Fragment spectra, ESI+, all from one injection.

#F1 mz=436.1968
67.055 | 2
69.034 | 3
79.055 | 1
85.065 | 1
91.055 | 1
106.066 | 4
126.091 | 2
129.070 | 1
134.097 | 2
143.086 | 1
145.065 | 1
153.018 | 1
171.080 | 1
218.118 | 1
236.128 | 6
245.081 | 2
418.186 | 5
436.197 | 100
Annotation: Ion formula C22H30NO8+; adduct and structure open. Energy setting: 27.5.
Peak assignments: m/z 436.197 C22H30NO8+ (precursor); m/z 418.186 C22H28NO7+; m/z 245.081 C14H13O4+; m/z 236.128 C13H18NO3+; m/z 218.118 C13H16NO2+; m/z 171.080 C12H11O+; m/z 153.018 C7H5O4+; m/z 145.065 C10H9O+; m/z 143.086 C11H11+; m/z 134.097 C9H12N+; m/z 129.070 C10H9+; m/z 126.091 C7H12NO+; m/z 106.066 C7H8N+; m/z 91.055 C7H7+; m/z 85.065 C5H9O+; m/z 79.055 C6H7+; m/z 69.034 C4H5O+; m/z 67.055 C5H7+

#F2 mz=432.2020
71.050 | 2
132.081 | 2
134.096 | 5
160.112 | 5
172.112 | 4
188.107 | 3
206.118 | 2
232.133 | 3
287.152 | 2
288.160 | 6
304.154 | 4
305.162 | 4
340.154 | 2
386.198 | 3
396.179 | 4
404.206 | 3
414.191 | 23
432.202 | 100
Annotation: Ion formula C23H30NO7+; adduct and structure open. Class: Azepanes. Energy setting: 27.5.
Peak assignments: m/z 432.202 C23H30NO7+ (precursor); m/z 414.191 C23H28NO6+; m/z 404.206 C22H30NO6+; m/z 340.154 C20H22NO4+; m/z 305.162 C17H23NO4+•; m/z 304.154 C17H22NO4+; m/z 288.160 C17H22NO3+; m/z 232.133 C14H18NO2+; m/z 206.118 C12H16NO2+; m/z 188.107 C12H14NO+; m/z 172.112 C12H14N+; m/z 160.112 C11H14N+; m/z 134.096 C9H12N+; m/z 132.081 C9H10N+; m/z 71.050 C4H7O+

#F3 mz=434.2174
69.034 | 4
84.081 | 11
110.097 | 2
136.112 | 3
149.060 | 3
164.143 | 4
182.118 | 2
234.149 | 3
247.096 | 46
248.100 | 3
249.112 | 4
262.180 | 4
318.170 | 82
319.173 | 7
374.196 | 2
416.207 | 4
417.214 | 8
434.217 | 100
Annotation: Likely formula C23H31NO7 ([M+H]+, ion C23H32NO7+). Energy setting: 27.5.
Peak assignments: m/z 434.217 C23H32NO7+ (precursor); m/z 416.207 C23H30NO6+; m/z 318.170 C18H24NO4+; m/z 262.180 C16H24NO2+; m/z 249.112 C14H17O4+; m/z 247.096 C14H15O4+; m/z 164.143 C11H18N+; m/z 136.112 C9H14N+; m/z 84.081 C5H10N+; m/z 69.034 C4H5O+
Ranked candidates for C23H31NO7 [M+H]+: COC1=C(C)C(=O)OC1=C1OC2CCC[N+]3([O-])C(C4CC(C)C(=O)O4)CCC3C2C1C (in silico) 0.15; not listed 0.85

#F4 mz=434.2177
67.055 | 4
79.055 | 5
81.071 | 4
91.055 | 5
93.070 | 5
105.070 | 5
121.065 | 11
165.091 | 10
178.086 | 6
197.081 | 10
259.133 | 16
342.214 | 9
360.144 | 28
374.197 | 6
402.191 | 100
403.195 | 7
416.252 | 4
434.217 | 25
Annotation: Likely formula C23H31NO7 ([M+H]+, ion C23H32NO7+). Energy setting: 27.5.
Peak assignments: m/z 434.217 C23H32NO7+ (precursor); m/z 402.191 C22H28NO6+; m/z 374.197 C21H28NO5+; m/z 360.144 C19H22NO6+; m/z 259.133 C16H19O3+; m/z 197.081 C10H13O4+; m/z 178.086 C10H12NO2+; m/z 165.091 C10H13O2+; m/z 121.065 C8H9O+; m/z 105.070 C8H9+; m/z 93.070 C7H9+; m/z 91.055 C7H7+; m/z 81.071 C6H9+; m/z 79.055 C6H7+; m/z 67.055 C5H7+

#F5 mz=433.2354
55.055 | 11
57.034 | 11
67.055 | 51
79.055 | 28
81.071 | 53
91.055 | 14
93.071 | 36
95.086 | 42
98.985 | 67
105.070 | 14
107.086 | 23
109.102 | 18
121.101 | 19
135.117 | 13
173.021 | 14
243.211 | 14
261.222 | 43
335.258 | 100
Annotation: Likely formula C21H37O7P ([M+H]+, ion C21H38O7P+). Class: Glycerophospholipids. Energy setting: 27.5.
Peak assignments: m/z 335.258 C21H35O3+; m/z 261.222 C18H29O+; m/z 243.211 C18H27+; m/z 173.021 C3H10O6P+; m/z 135.117 C10H15+; m/z 121.101 C9H13+; m/z 109.102 C8H13+; m/z 107.086 C8H11+; m/z 105.070 C8H9+; m/z 98.985 H4O4P+; m/z 95.086 C7H11+; m/z 93.071 C7H9+; m/z 91.055 C7H7+; m/z 81.071 C6H9+; m/z 79.055 C6H7+; m/z 67.055 C5H7+; m/z 57.034 C3H5O+; m/z 55.055 C4H7+

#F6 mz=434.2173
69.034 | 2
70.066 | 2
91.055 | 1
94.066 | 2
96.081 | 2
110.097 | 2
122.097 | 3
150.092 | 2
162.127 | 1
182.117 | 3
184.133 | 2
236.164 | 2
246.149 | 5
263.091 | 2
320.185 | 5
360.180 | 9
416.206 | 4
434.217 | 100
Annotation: Likely formula C23H31NO7 ([M+H]+, ion C23H32NO7+). Energy setting: 27.5.
Peak assignments: m/z 434.217 C23H32NO7+ (precursor); m/z 416.206 C23H30NO6+; m/z 360.180 C20H26NO5+; m/z 320.185 C18H26NO4+; m/z 263.091 C14H15O5+; m/z 246.149 C15H20NO2+; m/z 236.164 C14H22NO2+; m/z 184.133 C10H18NO2+; m/z 182.117 C10H16NO2+; m/z 162.127 C11H16N+; m/z 150.092 C9H12NO+; m/z 122.097 C8H12N+; m/z 110.097 C7H12N+; m/z 96.081 C6H10N+; m/z 94.066 C6H8N+; m/z 91.055 C7H7+; m/z 70.066 C4H8N+; m/z 69.034 C4H5O+
Ranked candidates for C23H31NO7 [M+H]+: COC1=C(CO)C(=O)OC1=C1OC2CCCN3C(C4CC(C)C(=O)O4)CCC3C2C1C (in silico) 0.13; COC1=C(C)C(=O)OC1=C1OC2CCCN3C(C4CC(C)C(=O)O4)CCC3C2C1CO (in silico) 0.04; not listed 0.83

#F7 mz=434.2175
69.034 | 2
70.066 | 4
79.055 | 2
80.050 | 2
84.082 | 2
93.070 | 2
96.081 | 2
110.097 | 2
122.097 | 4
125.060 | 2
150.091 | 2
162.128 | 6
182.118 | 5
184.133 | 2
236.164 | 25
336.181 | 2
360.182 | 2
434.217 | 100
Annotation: Likely formula C23H31NO7 ([M+H]+, ion C23H32NO7+). Energy setting: 27.5.
Peak assignments: m/z 434.217 C23H32NO7+ (precursor); m/z 360.182 C20H26NO5+; m/z 336.181 C18H26NO5+; m/z 236.164 C14H22NO2+; m/z 184.133 C10H18NO2+; m/z 182.118 C10H16NO2+; m/z 162.128 C11H16N+; m/z 150.091 C9H12NO+; m/z 125.060 C7H9O2+; m/z 122.097 C8H12N+; m/z 110.097 C7H12N+; m/z 96.081 C6H10N+; m/z 93.070 C7H9+; m/z 84.082 C5H10N+; m/z 80.050 C5H6N+; m/z 79.055 C6H7+; m/z 70.066 C4H8N+; m/z 69.034 C4H5O+
Ranked candidates for C23H31NO7 [M+H]+: COC1=C(CO)C(=O)OC1=C1OC2CCCN3C(C4CC(C)C(=O)O4)CCC3C2C1C (in silico) 0.08; COC1=C(C)C(=O)OC1=C1OC2CCCN3C(C4CC(C)C(=O)O4)CCC3C2C1CO (in silico) 0.06; not listed 0.86

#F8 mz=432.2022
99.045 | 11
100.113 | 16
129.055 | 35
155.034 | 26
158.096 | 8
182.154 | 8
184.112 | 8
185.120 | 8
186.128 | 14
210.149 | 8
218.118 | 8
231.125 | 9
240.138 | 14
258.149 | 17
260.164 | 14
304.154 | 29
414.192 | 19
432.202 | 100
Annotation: Ion formula C23H30NO7+; adduct and structure open. Energy setting: 27.5.
Peak assignments: m/z 432.202 C23H30NO7+ (precursor); m/z 414.192 C23H28NO6+; m/z 304.154 C17H22NO4+; m/z 260.164 C16H22NO2+; m/z 258.149 C16H20NO2+; m/z 240.138 C16H18NO+; m/z 231.125 C14H17NO2+•; m/z 218.118 C13H16NO2+; m/z 210.149 C12H20NO2+; m/z 186.128 C13H16N+; m/z 185.120 C13H15N+•; m/z 184.112 C13H14N+; m/z 182.154 C11H20NO+; m/z 158.096 C11H12N+; m/z 155.034 C7H7O4+; m/z 129.055 C6H9O3+; m/z 100.113 C6H14N+; m/z 99.045 C5H7O2+

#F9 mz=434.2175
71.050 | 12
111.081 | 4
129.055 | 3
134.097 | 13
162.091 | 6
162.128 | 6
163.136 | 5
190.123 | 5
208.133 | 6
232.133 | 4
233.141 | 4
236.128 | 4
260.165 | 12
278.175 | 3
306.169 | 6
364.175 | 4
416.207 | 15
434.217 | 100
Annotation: Likely formula C23H31NO7 ([M+H]+, ion C23H32NO7+). Energy setting: 27.5.
Peak assignments: m/z 434.217 C23H32NO7+ (precursor); m/z 416.207 C23H30NO6+; m/z 364.175 C19H26NO6+; m/z 306.169 C17H24NO4+; m/z 278.175 C16H24NO3+; m/z 260.165 C16H22NO2+; m/z 236.128 C13H18NO3+; m/z 233.141 C14H19NO2+•; m/z 232.133 C14H18NO2+; m/z 208.133 C12H18NO2+; m/z 190.123 C12H16NO+; m/z 163.136 C11H17N+•; m/z 162.128 C11H16N+; m/z 162.091 C10H12NO+; m/z 134.097 C9H12N+; m/z 129.055 C6H9O3+; m/z 111.081 C7H11O+; m/z 71.050 C4H7O+
Ranked candidates for C23H31NO7 [M+H]+: COC1=C(C)C(=O)OC12C(=O)C(C)C1C(O)CCCN3C(C4CC(C)C(=O)O4)CCC132 (in silico) 0.12; COC1=C(C)C(=O)OC1=C(O)C(C)C1C(=O)CCCN2C(C3CC(C)C(=O)O3)CCC12 (in silico) 0.05; not listed 0.83

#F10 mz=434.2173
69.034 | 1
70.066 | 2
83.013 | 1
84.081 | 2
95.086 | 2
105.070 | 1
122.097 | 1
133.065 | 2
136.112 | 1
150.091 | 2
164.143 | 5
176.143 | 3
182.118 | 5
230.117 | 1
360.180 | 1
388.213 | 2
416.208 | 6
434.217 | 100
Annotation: Likely formula C23H31NO7 ([M+H]+, ion C23H32NO7+). Energy setting: 27.5.
Peak assignments: m/z 434.217 C23H32NO7+ (precursor); m/z 416.208 C23H30NO6+; m/z 388.213 C22H30NO5+; m/z 360.180 C20H26NO5+; m/z 230.117 C14H16NO2+; m/z 182.118 C10H16NO2+; m/z 176.143 C12H18N+; m/z 164.143 C11H18N+; m/z 150.091 C9H12NO+; m/z 136.112 C9H14N+; m/z 133.065 C9H9O+; m/z 122.097 C8H12N+; m/z 105.070 C8H9+; m/z 95.086 C7H11+; m/z 84.081 C5H10N+; m/z 83.013 C4H3O2+; m/z 70.066 C4H8N+; m/z 69.034 C4H5O+

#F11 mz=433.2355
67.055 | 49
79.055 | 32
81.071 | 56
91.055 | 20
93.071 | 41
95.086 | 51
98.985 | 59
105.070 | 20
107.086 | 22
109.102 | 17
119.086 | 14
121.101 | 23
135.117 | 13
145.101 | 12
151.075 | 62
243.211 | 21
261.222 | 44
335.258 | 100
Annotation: Likely formula C21H37O7P ([M+H]+, ion C21H38O7P+). Class: Glycerophospholipids. Energy setting: 27.5.
Peak assignments: m/z 335.258 C21H35O3+; m/z 261.222 C18H29O+; m/z 243.211 C18H27+; m/z 151.075 C9H11O2+; m/z 145.101 C11H13+; m/z 135.117 C10H15+; m/z 121.101 C9H13+; m/z 119.086 C9H11+; m/z 109.102 C8H13+; m/z 107.086 C8H11+; m/z 105.070 C8H9+; m/z 98.985 H4O4P+; m/z 95.086 C7H11+; m/z 93.071 C7H9+; m/z 91.055 C7H7+; m/z 81.071 C6H9+; m/z 79.055 C6H7+; m/z 67.055 C5H7+

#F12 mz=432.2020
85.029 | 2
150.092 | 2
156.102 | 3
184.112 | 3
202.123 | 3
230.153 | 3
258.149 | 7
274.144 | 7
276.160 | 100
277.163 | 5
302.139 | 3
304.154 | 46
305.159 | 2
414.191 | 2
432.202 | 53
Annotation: Ion formula C23H30NO7+; adduct and structure open. Energy setting: 27.5.
Peak assignments: m/z 432.202 C23H30NO7+ (precursor); m/z 304.154 C17H22NO4+; m/z 276.160 C16H22NO3+; m/z 274.144 C16H20NO3+; m/z 258.149 C16H20NO2+

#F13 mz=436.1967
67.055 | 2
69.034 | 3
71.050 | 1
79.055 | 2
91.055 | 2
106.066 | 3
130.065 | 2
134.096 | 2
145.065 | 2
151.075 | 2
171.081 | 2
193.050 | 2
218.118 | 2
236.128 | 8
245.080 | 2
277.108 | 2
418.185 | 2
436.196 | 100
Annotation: Likely formula C22H29NO8 ([M+H]+, ion C22H30NO8+). Energy setting: 27.5.
Peak assignments: m/z 436.196 C22H30NO8+ (precursor); m/z 418.185 C22H28NO7+; m/z 277.108 C15H17O5+; m/z 245.080 C14H13O4+; m/z 236.128 C13H18NO3+; m/z 218.118 C13H16NO2+; m/z 193.050 C10H9O4+; m/z 171.081 C12H11O+; m/z 151.075 C9H11O2+; m/z 145.065 C10H9O+; m/z 134.096 C9H12N+; m/z 130.065 C9H8N+; m/z 106.066 C7H8N+; m/z 91.055 C7H7+; m/z 79.055 C6H7+; m/z 71.050 C4H7O+; m/z 69.034 C4H5O+; m/z 67.055 C5H7+

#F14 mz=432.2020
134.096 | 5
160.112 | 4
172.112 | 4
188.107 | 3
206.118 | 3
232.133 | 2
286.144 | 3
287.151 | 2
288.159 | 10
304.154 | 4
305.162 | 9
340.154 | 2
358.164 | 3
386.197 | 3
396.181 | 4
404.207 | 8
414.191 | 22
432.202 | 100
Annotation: Ion formula C23H30NO7+; adduct and structure open. Class: Azepanes. Energy setting: 27.5.
Peak assignments: m/z 432.202 C23H30NO7+ (precursor); m/z 414.191 C23H28NO6+; m/z 404.207 C22H30NO6+; m/z 396.181 C23H26NO5+; m/z 386.197 C22H28NO5+; m/z 358.164 C20H24NO5+; m/z 340.154 C20H22NO4+; m/z 305.162 C17H23NO4+•; m/z 304.154 C17H22NO4+; m/z 288.159 C17H22NO3+; m/z 287.151 C17H21NO3+•; m/z 286.144 C17H20NO3+; m/z 232.133 C14H18NO2+; m/z 206.118 C12H16NO2+; m/z 188.107 C12H14NO+; m/z 172.112 C12H14N+; m/z 160.112 C11H14N+; m/z 134.096 C9H12N+

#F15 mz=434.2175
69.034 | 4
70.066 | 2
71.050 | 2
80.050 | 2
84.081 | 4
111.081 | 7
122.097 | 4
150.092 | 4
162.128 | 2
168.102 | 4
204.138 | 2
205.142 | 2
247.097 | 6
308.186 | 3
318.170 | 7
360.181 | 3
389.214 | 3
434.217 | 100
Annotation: Likely formula C23H31NO7 ([M+H]+, ion C23H32NO7+). Energy setting: 27.5.
Peak assignments: m/z 434.217 C23H32NO7+ (precursor); m/z 360.181 C20H26NO5+; m/z 318.170 C18H24NO4+; m/z 308.186 C17H26NO4+; m/z 247.097 C14H15O4+; m/z 204.138 C13H18NO+; m/z 168.102 C9H14NO2+; m/z 162.128 C11H16N+; m/z 150.092 C9H12NO+; m/z 122.097 C8H12N+; m/z 111.081 C7H11O+; m/z 84.081 C5H10N+; m/z 80.050 C5H6N+; m/z 71.050 C4H7O+; m/z 70.066 C4H8N+; m/z 69.034 C4H5O+

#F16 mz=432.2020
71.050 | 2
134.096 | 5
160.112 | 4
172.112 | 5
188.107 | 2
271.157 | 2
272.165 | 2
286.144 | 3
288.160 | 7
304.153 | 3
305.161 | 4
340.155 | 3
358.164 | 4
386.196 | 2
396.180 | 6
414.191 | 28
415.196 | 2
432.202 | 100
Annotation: Ion formula C23H30NO7+; adduct and structure open. Class: Azepanes. Energy setting: 27.5.
Peak assignments: m/z 432.202 C23H30NO7+ (precursor); m/z 414.191 C23H28NO6+; m/z 396.180 C23H26NO5+; m/z 386.196 C22H28NO5+; m/z 358.164 C20H24NO5+; m/z 340.155 C20H22NO4+; m/z 305.161 C17H23NO4+•; m/z 288.160 C17H22NO3+; m/z 286.144 C17H20NO3+; m/z 272.165 C17H22NO2+; m/z 188.107 C12H14NO+; m/z 172.112 C12H14N+; m/z 160.112 C11H14N+; m/z 134.096 C9H12N+; m/z 71.050 C4H7O+

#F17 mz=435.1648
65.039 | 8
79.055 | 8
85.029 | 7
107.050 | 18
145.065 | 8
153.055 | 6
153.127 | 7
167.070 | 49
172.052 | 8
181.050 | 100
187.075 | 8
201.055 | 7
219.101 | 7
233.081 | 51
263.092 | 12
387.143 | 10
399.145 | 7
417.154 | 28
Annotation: Likely formula C22H26O9 ([M+H]+, ion C22H27O9+). Energy setting: 27.5.
Peak assignments: m/z 417.154 C22H25O8+; m/z 399.145 C22H23O7+; m/z 387.143 C21H23O7+; m/z 263.092 C14H15O5+; m/z 233.081 C13H13O4+; m/z 219.101 C13H15O3+; m/z 201.055 C12H9O3+; m/z 187.075 C12H11O2+; m/z 181.050 C9H9O4+; m/z 167.070 C9H11O3+; m/z 153.127 C10H17O+; m/z 153.055 C8H9O3+; m/z 145.065 C10H9O+; m/z 107.050 C7H7O+; m/z 85.029 C4H5O2+; m/z 79.055 C6H7+; m/z 65.039 C5H5+
Ranked candidates for C22H26O9 [M+H]+: Ciwujiatone, COc1cc(C(=O)C2COC(c3cc(OC)c(O)c(OC)c3)C2CO)cc(OC)c1O 0.49; not listed 0.51

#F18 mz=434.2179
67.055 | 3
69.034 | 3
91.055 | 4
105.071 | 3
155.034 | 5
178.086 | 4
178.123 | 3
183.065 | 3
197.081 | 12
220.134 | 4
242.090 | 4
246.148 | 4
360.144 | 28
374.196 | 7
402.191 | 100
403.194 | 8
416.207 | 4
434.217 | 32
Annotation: Likely formula C23H31NO7 ([M+H]+, ion C23H32NO7+). Energy setting: 27.5.
Peak assignments: m/z 434.217 C23H32NO7+ (precursor); m/z 416.207 C23H30NO6+; m/z 402.191 C22H28NO6+; m/z 374.196 C21H28NO5+; m/z 360.144 C19H22NO6+; m/z 197.081 C10H13O4+; m/z 178.086 C10H12NO2+; m/z 155.034 C7H7O4+

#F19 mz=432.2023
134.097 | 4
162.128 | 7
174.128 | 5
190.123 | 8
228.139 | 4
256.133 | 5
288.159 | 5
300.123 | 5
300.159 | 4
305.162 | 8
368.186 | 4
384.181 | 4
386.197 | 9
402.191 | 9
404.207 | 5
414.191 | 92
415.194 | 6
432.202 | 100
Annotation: Ion formula C23H30NO7+; adduct and structure open. Energy setting: 27.5.
Peak assignments: m/z 432.202 C23H30NO7+ (precursor); m/z 414.191 C23H28NO6+; m/z 404.207 C22H30NO6+; m/z 402.191 C22H28NO6+; m/z 386.197 C22H28NO5+; m/z 384.181 C22H26NO5+; m/z 368.186 C22H26NO4+; m/z 300.159 C18H22NO3+; m/z 300.123 C17H18NO4+; m/z 288.159 C17H22NO3+; m/z 256.133 C16H18NO2+; m/z 228.139 C15H18NO+; m/z 190.123 C12H16NO+; m/z 174.128 C12H16N+; m/z 162.128 C11H16N+; m/z 134.097 C9H12N+

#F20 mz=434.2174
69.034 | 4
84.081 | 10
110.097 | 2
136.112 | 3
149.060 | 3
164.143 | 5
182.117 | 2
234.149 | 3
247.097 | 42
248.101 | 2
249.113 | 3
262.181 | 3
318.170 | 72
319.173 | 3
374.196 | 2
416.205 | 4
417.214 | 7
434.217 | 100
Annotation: Likely formula C23H31NO7 ([M+H]+, ion C23H32NO7+). Energy setting: 27.5.
Peak assignments: m/z 434.217 C23H32NO7+ (precursor); m/z 417.214 C23H31NO6+•; m/z 318.170 C18H24NO4+; m/z 249.113 C14H17O4+; m/z 247.097 C14H15O4+; m/z 234.149 C14H20NO2+; m/z 164.143 C11H18N+; m/z 136.112 C9H14N+; m/z 84.081 C5H10N+; m/z 69.034 C4H5O+
Ranked candidates for C23H31NO7 [M+H]+: COC1=C(C)C(=O)OC1=C1OC2CCC[N+]3([O-])C(C4CC(C)C(=O)O4)CCC3C2C1C (in silico) 0.15; not listed 0.85

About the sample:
Species named by the depositors: Stemona japonica
Instrument: Q Exactive
Title: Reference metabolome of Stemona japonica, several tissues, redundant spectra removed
